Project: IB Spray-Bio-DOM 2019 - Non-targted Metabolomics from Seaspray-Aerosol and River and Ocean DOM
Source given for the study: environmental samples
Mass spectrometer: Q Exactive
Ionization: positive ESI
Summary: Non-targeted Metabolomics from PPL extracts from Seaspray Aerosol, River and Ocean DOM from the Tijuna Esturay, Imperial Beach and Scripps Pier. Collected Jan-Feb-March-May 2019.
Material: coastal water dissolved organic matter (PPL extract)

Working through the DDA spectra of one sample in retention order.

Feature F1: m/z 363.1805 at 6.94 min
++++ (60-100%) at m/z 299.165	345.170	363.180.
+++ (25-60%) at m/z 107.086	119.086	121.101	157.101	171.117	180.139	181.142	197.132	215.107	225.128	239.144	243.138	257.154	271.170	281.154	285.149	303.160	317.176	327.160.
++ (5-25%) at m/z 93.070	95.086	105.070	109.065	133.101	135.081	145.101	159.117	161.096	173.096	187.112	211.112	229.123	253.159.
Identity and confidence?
C20H27O6+; most likely C20H26O6 as [M+H]+. No structure assigned.
Peak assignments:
  363.180 = C20H27O6+ (precursor)
  345.170 = C20H25O5+
  327.160 = C20H23O4+
  317.176 = C19H25O4+
  303.160 = C18H23O4+
  299.165 = C19H23O3+
  285.149 = C18H21O3+
  281.154 = C19H21O2+
  271.170 = C18H23O2+
  257.154 = C17H21O2+
  253.159 = C18H21O+
  243.138 = C16H19O2+
  239.144 = C17H19O+
  229.123 = C15H17O2+
  225.128 = C16H17O+
  215.107 = C14H15O2+
  211.112 = C15H15O+
  197.132 = C15H17+
  187.112 = C13H15O+
  173.096 = C12H13O+
  171.117 = C13H15+
  161.096 = C11H13O+
  159.117 = C12H15+
  157.101 = C12H13+
  145.101 = C11H13+
  135.081 = C9H11O+
  133.101 = C10H13+
  121.101 = C9H13+
  119.086 = C9H11+
  109.065 = C7H9O+
  107.086 = C8H11+
  105.070 = C8H9+
  95.086 = C7H11+
  93.070 = C7H9+

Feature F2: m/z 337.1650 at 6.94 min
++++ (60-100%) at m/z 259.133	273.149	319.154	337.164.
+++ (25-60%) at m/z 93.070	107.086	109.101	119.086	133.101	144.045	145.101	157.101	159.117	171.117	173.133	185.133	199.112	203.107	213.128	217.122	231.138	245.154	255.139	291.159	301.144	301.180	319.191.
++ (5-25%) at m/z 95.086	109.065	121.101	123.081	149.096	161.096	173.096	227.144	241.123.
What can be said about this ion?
C18H25O6+; most likely C18H24O6 as [M+H]+. No structure assigned.
Peak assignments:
  337.164 = C18H25O6+ (precursor)
  319.154 = C18H23O5+
  301.144 = C18H21O4+
  291.159 = C17H23O4+
  273.149 = C17H21O3+
  259.133 = C16H19O3+
  255.139 = C17H19O2+
  245.154 = C16H21O2+
  241.123 = C16H17O2+
  231.138 = C15H19O2+
  227.144 = C16H19O+
  217.122 = C14H17O2+
  213.128 = C15H17O+
  203.107 = C13H15O2+
  199.112 = C14H15O+
  185.133 = C14H17+
  173.133 = C13H17+
  173.096 = C12H13O+
  171.117 = C13H15+
  161.096 = C11H13O+
  159.117 = C12H15+
  157.101 = C12H13+
  149.096 = C10H13O+
  145.101 = C11H13+
  133.101 = C10H13+
  123.081 = C8H11O+
  121.101 = C9H13+
  119.086 = C9H11+
  109.101 = C8H13+
  109.065 = C7H9O+
  107.086 = C8H11+
  95.086 = C7H11+
  93.070 = C7H9+

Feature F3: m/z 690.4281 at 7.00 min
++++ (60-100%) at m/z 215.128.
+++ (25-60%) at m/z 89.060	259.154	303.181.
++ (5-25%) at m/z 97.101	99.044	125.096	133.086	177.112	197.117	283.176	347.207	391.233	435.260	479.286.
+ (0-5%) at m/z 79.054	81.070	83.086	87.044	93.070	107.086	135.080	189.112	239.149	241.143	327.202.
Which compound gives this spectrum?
C31H64NO15+; most likely C31H60O15 as [M+NH4]+. No structure assigned.
Peak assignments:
  347.207 = C17H31O7+
  303.181 = C15H27O6+
  283.176 = C12H27O7+
  259.154 = C13H23O5+
  241.143 = C13H21O4+
  239.149 = C10H23O6+
  215.128 = C11H19O4+
  197.117 = C11H17O3+
  177.112 = C8H17O4+
  133.086 = C6H13O3+
  125.096 = C8H13O+
  99.044 = C5H7O2+
  97.101 = C7H13+
  89.060 = C4H9O2+
Candidates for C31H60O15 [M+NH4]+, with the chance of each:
  O=C(O)CCCCCCCC(=O)OCCOCCOCCOCCOCCOCCOCCOCCOCCOCCOCCO (in silico) 20%
  not listed 80%

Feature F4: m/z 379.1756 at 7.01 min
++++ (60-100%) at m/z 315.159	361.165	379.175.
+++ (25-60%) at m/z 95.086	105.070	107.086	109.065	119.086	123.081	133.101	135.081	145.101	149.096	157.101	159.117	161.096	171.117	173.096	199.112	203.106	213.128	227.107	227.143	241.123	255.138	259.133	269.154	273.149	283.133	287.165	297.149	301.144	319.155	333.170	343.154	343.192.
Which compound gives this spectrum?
Composition C20H27O7+; not identified further.
Peak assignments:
  379.175 = C20H27O7+ (precursor)
  361.165 = C20H25O6+
  343.154 = C20H23O5+
  333.170 = C19H25O5+
  319.155 = C18H23O5+
  315.159 = C19H23O4+
  301.144 = C18H21O4+
  297.149 = C19H21O3+
  287.165 = C18H23O3+
  283.133 = C18H19O3+
  273.149 = C17H21O3+
  269.154 = C18H21O2+
  259.133 = C16H19O3+
  255.138 = C17H19O2+
  241.123 = C16H17O2+
  227.143 = C16H19O+
  227.107 = C15H15O2+
  213.128 = C15H17O+
  203.106 = C13H15O2+
  199.112 = C14H15O+
  173.096 = C12H13O+
  171.117 = C13H15+
  161.096 = C11H13O+
  159.117 = C12H15+
  157.101 = C12H13+
  149.096 = C10H13O+
  145.101 = C11H13+
  135.081 = C9H11O+
  133.101 = C10H13+
  123.081 = C8H11O+
  119.086 = C9H11+
  109.065 = C7H9O+
  107.086 = C8H11+
  105.070 = C8H9+
  95.086 = C7H11+

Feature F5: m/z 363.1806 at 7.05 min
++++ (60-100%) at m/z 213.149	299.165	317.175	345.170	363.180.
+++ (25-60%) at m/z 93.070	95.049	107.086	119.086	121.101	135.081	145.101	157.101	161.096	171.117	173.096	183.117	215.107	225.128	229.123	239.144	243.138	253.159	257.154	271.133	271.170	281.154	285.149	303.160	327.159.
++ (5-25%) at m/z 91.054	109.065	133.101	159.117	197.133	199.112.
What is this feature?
C20H27O6+; most likely C20H26O6 as [M+H]+. No structure assigned.
Peak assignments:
  363.180 = C20H27O6+ (precursor)
  345.170 = C20H25O5+
  327.159 = C20H23O4+
  317.175 = C19H25O4+
  303.160 = C18H23O4+
  299.165 = C19H23O3+
  285.149 = C18H21O3+
  281.154 = C19H21O2+
  271.170 = C18H23O2+
  271.133 = C17H19O3+
  257.154 = C17H21O2+
  253.159 = C18H21O+
  243.138 = C16H19O2+
  239.144 = C17H19O+
  229.123 = C15H17O2+
  225.128 = C16H17O+
  215.107 = C14H15O2+
  213.149 = C12H21O3+
  199.112 = C14H15O+
  197.133 = C15H17+
  183.117 = C14H15+
  173.096 = C12H13O+
  171.117 = C13H15+
  161.096 = C11H13O+
  159.117 = C12H15+
  157.101 = C12H13+
  145.101 = C11H13+
  135.081 = C9H11O+
  133.101 = C10H13+
  121.101 = C9H13+
  119.086 = C9H11+
  109.065 = C7H9O+
  107.086 = C8H11+
  95.049 = C6H7O+
  93.070 = C7H9+
  91.054 = C7H7+

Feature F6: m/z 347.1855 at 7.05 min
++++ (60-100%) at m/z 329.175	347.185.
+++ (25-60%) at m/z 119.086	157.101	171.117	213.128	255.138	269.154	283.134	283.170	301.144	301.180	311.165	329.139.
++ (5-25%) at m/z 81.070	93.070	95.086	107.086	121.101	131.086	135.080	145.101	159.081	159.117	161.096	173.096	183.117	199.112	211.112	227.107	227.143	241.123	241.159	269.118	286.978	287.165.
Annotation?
Composition C20H27O5+; not identified further.
Peak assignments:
  347.185 = C20H27O5+ (precursor)
  329.175 = C20H25O4+
  311.165 = C20H23O3+
  301.180 = C19H25O3+
  301.144 = C18H21O4+
  287.165 = C18H23O3+
  283.170 = C19H23O2+
  283.134 = C18H19O3+
  269.154 = C18H21O2+
  269.118 = C17H17O3+
  255.138 = C17H19O2+
  241.159 = C17H21O+
  241.123 = C16H17O2+
  227.143 = C16H19O+
  227.107 = C15H15O2+
  213.128 = C15H17O+
  211.112 = C15H15O+
  199.112 = C14H15O+
  183.117 = C14H15+
  173.096 = C12H13O+
  171.117 = C13H15+
  161.096 = C11H13O+
  159.117 = C12H15+
  159.081 = C11H11O+
  157.101 = C12H13+
  145.101 = C11H13+
  135.080 = C9H11O+
  131.086 = C10H11+
  121.101 = C9H13+
  119.086 = C9H11+
  107.086 = C8H11+
  95.086 = C7H11+
  93.070 = C7H9+
  81.070 = C6H9+

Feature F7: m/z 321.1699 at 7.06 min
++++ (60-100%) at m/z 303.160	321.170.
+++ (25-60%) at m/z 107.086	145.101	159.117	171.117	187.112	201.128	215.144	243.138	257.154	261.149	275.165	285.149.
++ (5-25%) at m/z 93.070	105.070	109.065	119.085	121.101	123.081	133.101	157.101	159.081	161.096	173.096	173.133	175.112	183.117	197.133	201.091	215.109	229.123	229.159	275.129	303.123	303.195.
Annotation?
C18H25O5+; most likely C18H24O5 as [M+H]+. No structure assigned.
Peak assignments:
  321.170 = C18H25O5+ (precursor)
  303.160 = C18H23O4+
  285.149 = C18H21O3+
  275.165 = C17H23O3+
  275.129 = C16H19O4+
  261.149 = C16H21O3+
  257.154 = C17H21O2+
  243.138 = C16H19O2+
  229.159 = C16H21O+
  229.123 = C15H17O2+
  201.128 = C14H17O+
  201.091 = C13H13O2+
  197.133 = C15H17+
  187.112 = C13H15O+
  183.117 = C14H15+
  175.112 = C12H15O+
  173.133 = C13H17+
  173.096 = C12H13O+
  171.117 = C13H15+
  161.096 = C11H13O+
  159.117 = C12H15+
  159.081 = C11H11O+
  157.101 = C12H13+
  145.101 = C11H13+
  133.101 = C10H13+
  123.081 = C8H11O+
  121.101 = C9H13+
  119.085 = C9H11+
  109.065 = C7H9O+
  107.086 = C8H11+
  105.070 = C8H9+
  93.070 = C7H9+

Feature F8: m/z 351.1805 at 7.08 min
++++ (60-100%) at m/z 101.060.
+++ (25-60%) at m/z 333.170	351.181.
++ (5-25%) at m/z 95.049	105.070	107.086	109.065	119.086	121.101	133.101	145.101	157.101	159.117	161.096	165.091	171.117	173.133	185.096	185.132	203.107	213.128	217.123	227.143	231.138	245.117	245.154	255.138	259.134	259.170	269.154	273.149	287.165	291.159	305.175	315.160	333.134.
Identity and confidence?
C19H27O6+; most likely C19H26O6 as [M+H]+. No structure assigned.
Peak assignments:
  351.181 = C19H27O6+ (precursor)
  333.170 = C19H25O5+
  315.160 = C19H23O4+
  305.175 = C18H25O4+
  291.159 = C17H23O4+
  287.165 = C18H23O3+
  273.149 = C17H21O3+
  269.154 = C18H21O2+
  259.170 = C17H23O2+
  259.134 = C16H19O3+
  255.138 = C17H19O2+
  245.154 = C16H21O2+
  245.117 = C15H17O3+
  231.138 = C15H19O2+
  227.143 = C16H19O+
  217.123 = C14H17O2+
  213.128 = C15H17O+
  203.107 = C13H15O2+
  185.132 = C14H17+
  185.096 = C13H13O+
  173.133 = C13H17+
  171.117 = C13H15+
  165.091 = C10H13O2+
  161.096 = C11H13O+
  159.117 = C12H15+
  157.101 = C12H13+
  145.101 = C11H13+
  133.101 = C10H13+
  121.101 = C9H13+
  119.086 = C9H11+
  109.065 = C7H9O+
  107.086 = C8H11+
  105.070 = C8H9+
  101.060 = C5H9O2+
  95.049 = C6H7O+

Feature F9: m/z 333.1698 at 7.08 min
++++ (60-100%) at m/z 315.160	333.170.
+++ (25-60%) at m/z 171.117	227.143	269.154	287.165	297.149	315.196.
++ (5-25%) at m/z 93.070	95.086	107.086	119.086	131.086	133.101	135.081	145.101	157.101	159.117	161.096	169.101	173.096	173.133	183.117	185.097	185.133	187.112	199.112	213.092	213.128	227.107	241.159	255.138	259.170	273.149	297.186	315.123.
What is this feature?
Composition C19H25O5+; not identified further.
Peak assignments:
  333.170 = C19H25O5+ (precursor)
  315.160 = C19H23O4+
  297.149 = C19H21O3+
  287.165 = C18H23O3+
  273.149 = C17H21O3+
  269.154 = C18H21O2+
  259.170 = C17H23O2+
  255.138 = C17H19O2+
  241.159 = C17H21O+
  227.143 = C16H19O+
  227.107 = C15H15O2+
  213.128 = C15H17O+
  213.092 = C14H13O2+
  199.112 = C14H15O+
  187.112 = C13H15O+
  185.133 = C14H17+
  185.097 = C13H13O+
  183.117 = C14H15+
  173.133 = C13H17+
  173.096 = C12H13O+
  171.117 = C13H15+
  169.101 = C13H13+
  161.096 = C11H13O+
  159.117 = C12H15+
  157.101 = C12H13+
  145.101 = C11H13+
  135.081 = C9H11O+
  133.101 = C10H13+
  131.086 = C10H11+
  119.086 = C9H11+
  107.086 = C8H11+
  95.086 = C7H11+
  93.070 = C7H9+

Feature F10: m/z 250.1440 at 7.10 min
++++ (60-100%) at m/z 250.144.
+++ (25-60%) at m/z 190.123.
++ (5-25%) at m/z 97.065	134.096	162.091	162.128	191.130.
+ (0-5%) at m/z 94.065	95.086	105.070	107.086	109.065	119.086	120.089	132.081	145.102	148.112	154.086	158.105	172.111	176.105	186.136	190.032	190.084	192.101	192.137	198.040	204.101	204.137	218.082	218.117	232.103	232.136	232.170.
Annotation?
Composition C14H20NO3+; not identified further.
Peak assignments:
  250.144 = C14H20NO3+ (precursor)
  218.117 = C13H16NO2+
  204.101 = C12H14NO2+
  192.101 = C11H14NO2+
  191.130 = C12H17NO+•
  190.123 = C12H16NO+
  172.111 = C12H14N+
  162.128 = C11H16N+
  162.091 = C10H12NO+
  148.112 = C10H14N+
  134.096 = C9H12N+
  105.070 = C8H9+
  97.065 = C6H9O+
  94.065 = C6H8N+

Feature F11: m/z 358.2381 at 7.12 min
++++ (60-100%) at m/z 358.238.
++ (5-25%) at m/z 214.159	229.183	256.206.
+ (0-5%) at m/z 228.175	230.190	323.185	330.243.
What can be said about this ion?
Tentative composition C22H32NO3+.
Peak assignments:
  358.238 = C22H32NO3+ (precursor)
  330.243 = C21H32NO2+
  256.206 = C18H26N+
  230.190 = C16H24N+
  229.183 = C16H23N+•
  228.175 = C16H22N+
  214.159 = C15H20N+

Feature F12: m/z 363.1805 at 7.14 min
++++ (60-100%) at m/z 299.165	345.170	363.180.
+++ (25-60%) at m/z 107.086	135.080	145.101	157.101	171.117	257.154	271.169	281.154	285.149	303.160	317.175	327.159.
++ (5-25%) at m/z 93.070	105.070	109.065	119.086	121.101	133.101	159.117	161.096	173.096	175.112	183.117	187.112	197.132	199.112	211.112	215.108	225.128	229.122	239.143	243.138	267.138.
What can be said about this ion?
C20H27O6+; most likely C20H26O6 as [M+H]+. No structure assigned.
Peak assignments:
  363.180 = C20H27O6+ (precursor)
  345.170 = C20H25O5+
  327.159 = C20H23O4+
  317.175 = C19H25O4+
  303.160 = C18H23O4+
  299.165 = C19H23O3+
  285.149 = C18H21O3+
  281.154 = C19H21O2+
  271.169 = C18H23O2+
  267.138 = C18H19O2+
  257.154 = C17H21O2+
  243.138 = C16H19O2+
  239.143 = C17H19O+
  229.122 = C15H17O2+
  225.128 = C16H17O+
  215.108 = C14H15O2+
  211.112 = C15H15O+
  199.112 = C14H15O+
  197.132 = C15H17+
  187.112 = C13H15O+
  183.117 = C14H15+
  175.112 = C12H15O+
  173.096 = C12H13O+
  171.117 = C13H15+
  161.096 = C11H13O+
  159.117 = C12H15+
  157.101 = C12H13+
  145.101 = C11H13+
  135.080 = C9H11O+
  133.101 = C10H13+
  121.101 = C9H13+
  119.086 = C9H11+
  109.065 = C7H9O+
  107.086 = C8H11+
  105.070 = C8H9+
  93.070 = C7H9+

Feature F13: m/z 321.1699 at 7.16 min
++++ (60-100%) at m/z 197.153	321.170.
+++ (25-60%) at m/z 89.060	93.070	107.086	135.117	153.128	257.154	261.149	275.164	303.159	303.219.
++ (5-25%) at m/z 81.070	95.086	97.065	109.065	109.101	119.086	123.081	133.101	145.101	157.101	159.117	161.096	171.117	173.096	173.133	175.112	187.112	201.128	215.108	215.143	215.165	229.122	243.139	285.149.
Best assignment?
C18H25O5+; most likely C18H24O5 as [M+H]+. No structure assigned.
Peak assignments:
  321.170 = C18H25O5+ (precursor)
  303.159 = C18H23O4+
  285.149 = C18H21O3+
  275.164 = C17H23O3+
  261.149 = C16H21O3+
  257.154 = C17H21O2+
  243.139 = C16H19O2+
  229.122 = C15H17O2+
  215.143 = C15H19O+
  201.128 = C14H17O+
  197.153 = C12H21O2+
  187.112 = C13H15O+
  175.112 = C12H15O+
  173.133 = C13H17+
  173.096 = C12H13O+
  171.117 = C13H15+
  161.096 = C11H13O+
  159.117 = C12H15+
  157.101 = C12H13+
  153.128 = C10H17O+
  145.101 = C11H13+
  135.117 = C10H15+
  133.101 = C10H13+
  123.081 = C8H11O+
  119.086 = C9H11+
  109.101 = C8H13+
  109.065 = C7H9O+
  107.086 = C8H11+
  97.065 = C6H9O+
  95.086 = C7H11+
  93.070 = C7H9+
  81.070 = C6H9+

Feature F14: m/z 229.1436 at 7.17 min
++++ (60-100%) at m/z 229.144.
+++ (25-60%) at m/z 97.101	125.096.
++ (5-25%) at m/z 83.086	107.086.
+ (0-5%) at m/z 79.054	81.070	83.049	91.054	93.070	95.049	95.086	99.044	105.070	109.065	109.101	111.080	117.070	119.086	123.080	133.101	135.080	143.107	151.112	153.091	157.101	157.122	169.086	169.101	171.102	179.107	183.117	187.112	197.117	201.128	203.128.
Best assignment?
Composition C12H21O4+; not identified further.
Peak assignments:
  229.144 = C12H21O4+ (precursor)
  203.128 = C10H19O4+
  197.117 = C11H17O3+
  179.107 = C11H15O2+
  171.102 = C9H15O3+
  153.091 = C9H13O2+
  151.112 = C10H15O+
  135.080 = C9H11O+
  125.096 = C8H13O+
  111.080 = C7H11O+
  109.101 = C8H13+
  109.065 = C7H9O+
  107.086 = C8H11+
  99.044 = C5H7O2+
  97.101 = C7H13+
  93.070 = C7H9+
  83.086 = C6H11+
  83.049 = C5H7O+
  81.070 = C6H9+
  79.054 = C6H7+

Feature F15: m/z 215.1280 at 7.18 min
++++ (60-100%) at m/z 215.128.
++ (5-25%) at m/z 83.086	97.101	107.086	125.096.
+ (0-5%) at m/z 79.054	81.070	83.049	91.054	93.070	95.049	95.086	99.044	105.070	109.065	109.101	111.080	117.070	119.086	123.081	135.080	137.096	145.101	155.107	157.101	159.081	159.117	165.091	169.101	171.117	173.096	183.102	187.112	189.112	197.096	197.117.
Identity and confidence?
Composition C11H19O4+; not identified further.
Peak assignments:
  215.128 = C11H19O4+ (precursor)
  197.117 = C11H17O3+
  189.112 = C9H17O4+
  183.102 = C10H15O3+
  165.091 = C10H13O2+
  155.107 = C9H15O2+
  137.096 = C9H13O+
  135.080 = C9H11O+
  125.096 = C8H13O+
  123.081 = C8H11O+
  119.086 = C9H11+
  117.070 = C9H9+
  111.080 = C7H11O+
  109.101 = C8H13+
  109.065 = C7H9O+
  107.086 = C8H11+
  105.070 = C8H9+
  99.044 = C5H7O2+
  97.101 = C7H13+
  95.086 = C7H11+
  95.049 = C6H7O+
  93.070 = C7H9+
  91.054 = C7H7+
  83.086 = C6H11+
  83.049 = C5H7O+
  81.070 = C6H9+
  79.054 = C6H7+

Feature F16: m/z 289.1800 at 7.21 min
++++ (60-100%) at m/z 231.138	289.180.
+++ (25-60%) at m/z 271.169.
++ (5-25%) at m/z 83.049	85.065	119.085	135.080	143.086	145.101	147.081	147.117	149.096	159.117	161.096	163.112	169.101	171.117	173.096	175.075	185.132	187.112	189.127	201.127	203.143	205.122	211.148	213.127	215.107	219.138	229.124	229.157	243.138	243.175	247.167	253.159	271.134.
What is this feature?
Composition C18H25O3+; not identified further.
Peak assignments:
  289.180 = C18H25O3+ (precursor)
  271.169 = C18H23O2+
  253.159 = C18H21O+
  243.175 = C17H23O+
  243.138 = C16H19O2+
  231.138 = C15H19O2+
  219.138 = C14H19O2+
  215.107 = C14H15O2+
  213.127 = C15H17O+
  211.148 = C16H19+
  205.122 = C13H17O2+
  203.143 = C14H19O+
  201.127 = C14H17O+
  189.127 = C13H17O+
  187.112 = C13H15O+
  185.132 = C14H17+
  175.075 = C11H11O2+
  173.096 = C12H13O+
  171.117 = C13H15+
  169.101 = C13H13+
  163.112 = C11H15O+
  161.096 = C11H13O+
  159.117 = C12H15+
  149.096 = C10H13O+
  147.117 = C11H15+
  147.081 = C10H11O+
  145.101 = C11H13+
  143.086 = C11H11+
  135.080 = C9H11O+
  119.085 = C9H11+
  85.065 = C5H9O+
  83.049 = C5H7O+

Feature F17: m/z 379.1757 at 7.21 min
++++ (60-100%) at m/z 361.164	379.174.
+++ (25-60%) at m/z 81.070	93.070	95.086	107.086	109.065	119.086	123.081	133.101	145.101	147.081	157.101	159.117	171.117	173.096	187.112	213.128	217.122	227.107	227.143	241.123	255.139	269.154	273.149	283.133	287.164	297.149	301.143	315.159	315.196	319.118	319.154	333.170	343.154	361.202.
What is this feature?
C20H27O7+; most likely C20H26O7 as [M+H]+. No structure assigned.
Peak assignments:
  379.174 = C20H27O7+ (precursor)
  361.164 = C20H25O6+
  343.154 = C20H23O5+
  333.170 = C19H25O5+
  319.154 = C18H23O5+
  319.118 = C17H19O6+
  315.159 = C19H23O4+
  301.143 = C18H21O4+
  297.149 = C19H21O3+
  287.164 = C18H23O3+
  283.133 = C18H19O3+
  273.149 = C17H21O3+
  269.154 = C18H21O2+
  255.139 = C17H19O2+
  241.123 = C16H17O2+
  227.143 = C16H19O+
  227.107 = C15H15O2+
  217.122 = C14H17O2+
  213.128 = C15H17O+
  187.112 = C13H15O+
  173.096 = C12H13O+
  171.117 = C13H15+
  159.117 = C12H15+
  157.101 = C12H13+
  147.081 = C10H11O+
  145.101 = C11H13+
  133.101 = C10H13+
  123.081 = C8H11O+
  119.086 = C9H11+
  109.065 = C7H9O+
  107.086 = C8H11+
  95.086 = C7H11+
  93.070 = C7H9+
  81.070 = C6H9+

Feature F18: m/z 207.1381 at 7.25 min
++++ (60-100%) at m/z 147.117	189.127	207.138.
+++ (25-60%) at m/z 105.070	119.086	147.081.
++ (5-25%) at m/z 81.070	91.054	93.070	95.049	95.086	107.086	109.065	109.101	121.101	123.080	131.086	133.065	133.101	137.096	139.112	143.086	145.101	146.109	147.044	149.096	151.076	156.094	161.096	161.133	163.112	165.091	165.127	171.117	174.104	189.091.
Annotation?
Composition C13H19O2+; not identified further.
Peak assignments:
  207.138 = C13H19O2+ (precursor)
  189.127 = C13H17O+
  174.104 = C12H14O+•
  171.117 = C13H15+
  165.127 = C11H17O+
  165.091 = C10H13O2+
  163.112 = C11H15O+
  161.133 = C12H17+
  161.096 = C11H13O+
  156.094 = C12H12+•
  151.076 = C9H11O2+
  149.096 = C10H13O+
  147.117 = C11H15+
  147.081 = C10H11O+
  145.101 = C11H13+
  143.086 = C11H11+
  139.112 = C9H15O+
  137.096 = C9H13O+
  133.101 = C10H13+
  133.065 = C9H9O+
  131.086 = C10H11+
  123.080 = C8H11O+
  121.101 = C9H13+
  119.086 = C9H11+
  109.101 = C8H13+
  109.065 = C7H9O+
  107.086 = C8H11+
  105.070 = C8H9+
  95.086 = C7H11+
  95.049 = C6H7O+
  93.070 = C7H9+
  91.054 = C7H7+
  81.070 = C6H9+
